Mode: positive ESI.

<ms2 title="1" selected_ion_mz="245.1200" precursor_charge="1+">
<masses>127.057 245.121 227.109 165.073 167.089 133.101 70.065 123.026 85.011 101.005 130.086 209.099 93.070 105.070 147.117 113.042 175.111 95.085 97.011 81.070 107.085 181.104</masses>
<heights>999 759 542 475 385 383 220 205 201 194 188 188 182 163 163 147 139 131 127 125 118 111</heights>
<label>"C7H11S+" "C12H21O3S+ precursor" "C12H19O2S+ loss of H2O" "C10H13S+ loss of C2H8O3" "C10H15S+ loss of C2H6O3" "C10H13+" "" "C7H7S+" "C4H5S+" "C4H5OS+" "" "C12H17OS+ loss of 2 H2O" "C7H9+" "C8H9+" "C11H15+ loss of CH6O3S" "C6H9S+" "C12H15O+ loss of H6O2S" "C7H11+" "C5H5S+" "C6H9+" "C8H11+" "C11H17S+ loss of CH2O2 + H2O"</label>
</ms2>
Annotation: Precursor ion composition C12H21O3S+; no structure assigned. RT = 245 s

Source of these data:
Organism: Alternaria
MS platform: Q Exactive
This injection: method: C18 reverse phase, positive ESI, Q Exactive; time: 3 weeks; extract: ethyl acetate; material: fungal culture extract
Title: Chemical and Genetic Fungal Diversity
Keywords: LCMS, ALTERNARIA
Repository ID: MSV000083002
